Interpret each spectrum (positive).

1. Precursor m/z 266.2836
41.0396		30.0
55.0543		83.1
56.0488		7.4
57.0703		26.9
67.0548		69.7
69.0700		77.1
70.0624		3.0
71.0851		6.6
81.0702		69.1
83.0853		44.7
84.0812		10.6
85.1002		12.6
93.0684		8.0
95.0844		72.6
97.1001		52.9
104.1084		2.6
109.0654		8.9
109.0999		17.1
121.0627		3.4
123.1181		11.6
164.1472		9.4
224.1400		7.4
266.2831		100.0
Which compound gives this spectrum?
The ion is C18H36N+.
Fragment ions: 55.0543: C4H7+ | 56.0488: C3H6N+ | 57.0703: C4H9+ | 67.0548: C5H7+ | 69.0700: C5H9+ | 71.0851: C5H11+ | 81.0702: C6H9+ | 83.0853: C6H11+ | 84.0812: C5H10N+ | 85.1002: C6H13+ | 95.0844: C7H11+ | 97.1001: C7H13+ | 266.2831: C18H36N+ precursor

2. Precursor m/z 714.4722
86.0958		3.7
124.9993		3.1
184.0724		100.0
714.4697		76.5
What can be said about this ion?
The ion is C38H69NO9P+. Class: Glycerophospholipids.
Fragment ions: 184.0724: C5H15NO4P+ | 714.4697: C38H69NO9P+ precursor

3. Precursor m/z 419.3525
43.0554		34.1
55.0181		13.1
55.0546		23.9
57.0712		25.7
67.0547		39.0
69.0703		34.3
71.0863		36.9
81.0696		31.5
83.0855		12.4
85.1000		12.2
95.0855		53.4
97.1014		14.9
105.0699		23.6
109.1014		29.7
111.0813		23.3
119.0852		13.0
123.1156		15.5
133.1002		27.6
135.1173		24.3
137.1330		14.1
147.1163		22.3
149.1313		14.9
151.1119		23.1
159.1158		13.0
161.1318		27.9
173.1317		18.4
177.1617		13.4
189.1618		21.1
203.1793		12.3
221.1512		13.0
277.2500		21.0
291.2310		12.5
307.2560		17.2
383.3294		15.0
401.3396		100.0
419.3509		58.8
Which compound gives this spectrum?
C27H47O3+; most likely C27H46O3 as [M+H]+. No structure assigned.
Fragment ions: 55.0181: C3H3O+ | 55.0546: C4H7+ | 67.0547: C5H7+ | 69.0703: C5H9+ | 71.0863: C5H11+ | 81.0696: C6H9+ | 83.0855: C6H11+ | 85.1000: C6H13+ | 95.0855: C7H11+ | 97.1014: C7H13+ | 105.0699: C8H9+ | 109.1014: C8H13+ | 119.0852: C9H11+ | 123.1156: C9H15+ | 133.1002: C10H13+ | 135.1173: C10H15+ | 137.1330: C10H17+ | 147.1163: C11H15+ | 149.1313: C11H17+ | 151.1119: C10H15O+ | 159.1158: C12H15+ | 161.1318: C12H17+ | 173.1317: C13H17+ | 203.1793: C15H23+ | 291.2310: C19H31O2+ | 383.3294: C27H43O+ | 401.3396: C27H45O2+ | 419.3509: C27H47O3+ precursor

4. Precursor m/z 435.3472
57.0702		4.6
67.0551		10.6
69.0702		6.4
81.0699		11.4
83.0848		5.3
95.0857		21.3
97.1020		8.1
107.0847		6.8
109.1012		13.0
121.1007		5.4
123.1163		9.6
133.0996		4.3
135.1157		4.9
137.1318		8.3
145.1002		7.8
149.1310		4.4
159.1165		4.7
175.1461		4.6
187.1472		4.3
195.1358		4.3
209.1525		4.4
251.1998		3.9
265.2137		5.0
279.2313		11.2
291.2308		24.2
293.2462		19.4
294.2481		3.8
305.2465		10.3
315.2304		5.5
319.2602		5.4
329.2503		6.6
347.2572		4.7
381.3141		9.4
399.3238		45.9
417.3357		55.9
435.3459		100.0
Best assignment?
Formula only (level 4): ion C27H47O4+; adduct uncertain.
Fragment ions: 57.0702: C4H9+ | 69.0702: C5H9+ | 81.0699: C6H9+ | 83.0848: C6H11+ | 95.0857: C7H11+ | 107.0847: C8H11+ | 109.1012: C8H13+ | 121.1007: C9H13+ | 123.1163: C9H15+ | 135.1157: C10H15+ | 137.1318: C10H17+ | 145.1002: C11H13+ | 159.1165: C12H15+ | 187.1472: C14H19+ | 209.1525: C13H21O2+ | 251.1998: C16H27O2+ | 279.2313: C18H31O2+ | 291.2308: C19H31O2+ | 293.2462: C19H33O2+ | 305.2465: C20H33O2+ | 347.2572: C22H35O3+ | 381.3141: C27H41O+ | 399.3238: C27H43O2+ | 417.3357: C27H45O3+ | 435.3459: C27H47O4+ precursor

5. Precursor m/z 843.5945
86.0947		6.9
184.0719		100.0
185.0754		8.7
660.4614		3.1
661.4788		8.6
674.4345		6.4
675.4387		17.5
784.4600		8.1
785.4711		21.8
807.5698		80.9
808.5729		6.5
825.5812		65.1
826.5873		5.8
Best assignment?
Unknown.

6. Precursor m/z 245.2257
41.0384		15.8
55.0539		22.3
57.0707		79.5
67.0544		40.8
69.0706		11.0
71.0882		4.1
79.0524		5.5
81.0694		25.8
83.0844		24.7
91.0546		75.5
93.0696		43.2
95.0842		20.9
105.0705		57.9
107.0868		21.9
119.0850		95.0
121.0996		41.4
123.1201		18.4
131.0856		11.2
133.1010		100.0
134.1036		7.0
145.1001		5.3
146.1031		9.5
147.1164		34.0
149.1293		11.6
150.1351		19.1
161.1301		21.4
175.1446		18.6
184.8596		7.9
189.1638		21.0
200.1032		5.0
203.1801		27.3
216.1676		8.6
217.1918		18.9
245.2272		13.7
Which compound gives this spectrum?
The ion is C18H29+.
Fragment ions: 41.0384: C3H5+ | 55.0539: C4H7+ | 57.0707: C4H9+ | 67.0544: C5H7+ | 69.0706: C5H9+ | 81.0694: C6H9+ | 83.0844: C6H11+ | 91.0546: C7H7+ | 93.0696: C7H9+ | 105.0705: C8H9+ | 119.0850: C9H11+ | 131.0856: C10H11+ | 133.1010: C10H13+ | 145.1001: C11H13+ | 147.1164: C11H15+ | 189.1638: C14H21+ | 245.2272: C18H29+ precursor
Chance of each structure for C18H30O [M+H-H2O]+: octadeca-7,9,12,15-tetraen-6-ol, CCC=CCC=CCC=CC=CC(O)CCCCC 0.44 | octadeca-3,6,10,12-tetraen-9-ol, CCC=CCC=CCC(O)C=CC=CCCCCC 0.06 | octadeca-4,6,9,12-tetraen-3-ol, CCCCCC=CCC=CCC=CC=CC(O)CC 0.04 | not listed 0.46

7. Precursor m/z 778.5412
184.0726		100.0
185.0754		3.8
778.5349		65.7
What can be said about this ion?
C44H77NO8P+; most likely C44H76NO8P as [M+H]+. No structure assigned. Class: Glycerophospholipids.
Fragment ions: 184.0726: C5H15NO4P+ | 778.5349: C44H77NO8P+ precursor

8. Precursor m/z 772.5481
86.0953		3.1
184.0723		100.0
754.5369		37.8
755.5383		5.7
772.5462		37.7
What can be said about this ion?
No confident match or formula.

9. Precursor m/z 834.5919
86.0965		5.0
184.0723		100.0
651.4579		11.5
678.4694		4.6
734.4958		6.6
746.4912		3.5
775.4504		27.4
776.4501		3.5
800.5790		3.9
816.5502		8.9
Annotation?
Not annotated.

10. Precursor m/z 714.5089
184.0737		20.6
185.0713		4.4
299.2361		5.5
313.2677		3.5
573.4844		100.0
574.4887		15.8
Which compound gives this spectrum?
The ion is C39H73NO8P+. Class: Glycerophospholipids.
Fragment ions: 184.0737: C5H15NO4P+ | 299.2361: C21H31O+ | 573.4844: C37H65O4+

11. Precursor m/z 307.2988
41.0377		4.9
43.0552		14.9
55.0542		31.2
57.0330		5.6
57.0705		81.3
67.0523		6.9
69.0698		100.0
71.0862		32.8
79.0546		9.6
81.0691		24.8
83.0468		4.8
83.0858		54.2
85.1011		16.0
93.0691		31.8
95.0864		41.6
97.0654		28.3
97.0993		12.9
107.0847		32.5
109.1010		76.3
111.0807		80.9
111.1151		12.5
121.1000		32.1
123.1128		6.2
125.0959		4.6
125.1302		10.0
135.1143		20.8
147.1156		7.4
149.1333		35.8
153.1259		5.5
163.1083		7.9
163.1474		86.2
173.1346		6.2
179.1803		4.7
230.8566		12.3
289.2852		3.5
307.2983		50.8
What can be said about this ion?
The ion is C21H39O+.
Fragment ions: 41.0377: C3H5+ | 55.0542: C4H7+ | 57.0330: C3H5O+ | 57.0705: C4H9+ | 69.0698: C5H9+ | 71.0862: C5H11+ | 79.0546: C6H7+ | 81.0691: C6H9+ | 83.0858: C6H11+ | 85.1011: C6H13+ | 93.0691: C7H9+ | 97.0654: C6H9O+ | 107.0847: C8H11+ | 109.1010: C8H13+ | 111.0807: C7H11O+ | 121.1000: C9H13+ | 125.0959: C8H13O+ | 147.1156: C11H15+ | 163.1474: C12H19+ | 307.2983: C21H39O+ precursor

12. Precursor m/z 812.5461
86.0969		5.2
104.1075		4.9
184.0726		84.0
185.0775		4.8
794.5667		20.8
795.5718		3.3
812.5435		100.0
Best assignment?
No confident match or formula.

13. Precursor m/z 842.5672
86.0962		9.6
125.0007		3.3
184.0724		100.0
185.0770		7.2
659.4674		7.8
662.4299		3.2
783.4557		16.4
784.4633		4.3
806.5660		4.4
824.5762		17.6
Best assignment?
Level 4: C49H81NO8P+.
Fragment ions: 86.0962: C5H12N+ | 184.0724: C5H15NO4P+ | 659.4674: C43H63O5+

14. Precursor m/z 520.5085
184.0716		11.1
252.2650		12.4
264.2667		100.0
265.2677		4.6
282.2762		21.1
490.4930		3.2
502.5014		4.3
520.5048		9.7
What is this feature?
Level 3: Cer 18:1;O2/16:0 | C34H67NO3 | [M+H-H2O]+. Double-bond positions are not determined.

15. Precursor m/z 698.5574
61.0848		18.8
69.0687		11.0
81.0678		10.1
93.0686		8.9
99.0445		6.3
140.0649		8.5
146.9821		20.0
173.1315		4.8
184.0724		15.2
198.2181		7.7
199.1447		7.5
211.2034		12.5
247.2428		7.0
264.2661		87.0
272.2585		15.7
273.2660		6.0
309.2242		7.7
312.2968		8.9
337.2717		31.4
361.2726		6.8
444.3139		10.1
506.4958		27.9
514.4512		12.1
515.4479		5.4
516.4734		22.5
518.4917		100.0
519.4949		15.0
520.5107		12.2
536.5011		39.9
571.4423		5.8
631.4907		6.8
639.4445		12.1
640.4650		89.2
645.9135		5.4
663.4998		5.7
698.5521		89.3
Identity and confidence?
hexosylceramide; HexCer 18:1;O2/16:1; C40H75NO8; [M+H]+.
Fragment ions: 69.0687: C5H9+ | 99.0445: C5H7O2+ | 173.1315: C13H17+ | 272.2585: C16H34NO2+ | 337.2717: C21H37O3+ | 361.2726: C23H37O3+ | 518.4917: C34H64NO2+ | 536.5011: C34H66NO3+ | 631.4907: C39H67O6+ | 698.5521: C40H76NO8+ precursor

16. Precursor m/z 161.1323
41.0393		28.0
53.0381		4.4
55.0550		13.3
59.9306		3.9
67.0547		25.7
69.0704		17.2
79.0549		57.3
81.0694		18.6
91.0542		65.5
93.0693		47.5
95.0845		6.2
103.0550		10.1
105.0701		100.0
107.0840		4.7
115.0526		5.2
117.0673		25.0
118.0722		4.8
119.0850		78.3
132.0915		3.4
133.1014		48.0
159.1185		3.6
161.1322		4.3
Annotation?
The ion is C12H17+.
Fragment ions: 41.0393: C3H5+ | 53.0381: C4H5+ | 55.0550: C4H7+ | 67.0547: C5H7+ | 69.0704: C5H9+ | 79.0549: C6H7+ | 81.0694: C6H9+ | 91.0542: C7H7+ | 93.0693: C7H9+ | 95.0845: C7H11+ | 103.0550: C8H7+ | 105.0701: C8H9+ | 119.0850: C9H11+ | 133.1014: C10H13+ | 161.1322: C12H17+ precursor

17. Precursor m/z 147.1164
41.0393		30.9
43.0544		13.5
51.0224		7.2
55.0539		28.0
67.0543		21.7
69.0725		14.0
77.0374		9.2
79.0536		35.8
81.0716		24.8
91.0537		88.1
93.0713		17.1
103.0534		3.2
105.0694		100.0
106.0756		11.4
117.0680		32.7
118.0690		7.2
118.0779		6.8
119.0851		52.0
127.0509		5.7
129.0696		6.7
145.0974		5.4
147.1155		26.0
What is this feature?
The ion is C11H15+.
Fragment ions: 41.0393: C3H5+ | 43.0544: C3H7+ | 51.0224: C4H3+ | 55.0539: C4H7+ | 67.0543: C5H7+ | 79.0536: C6H7+ | 91.0537: C7H7+ | 105.0694: C8H9+ | 119.0851: C9H11+ | 147.1155: C11H15+ precursor

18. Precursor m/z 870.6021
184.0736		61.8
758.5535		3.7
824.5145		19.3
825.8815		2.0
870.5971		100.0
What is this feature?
The ion is best explained as C51H85NO8P+.
Fragment ions: 184.0736: C5H15NO4P+ | 870.5971: C51H85NO8P+ precursor

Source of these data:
Species: Homo sapiens
Mass spectrometer: 6545 Q-TOF LC/MS
Project: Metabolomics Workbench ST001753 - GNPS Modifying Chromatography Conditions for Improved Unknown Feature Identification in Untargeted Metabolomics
Tags: GNPS
MassIVE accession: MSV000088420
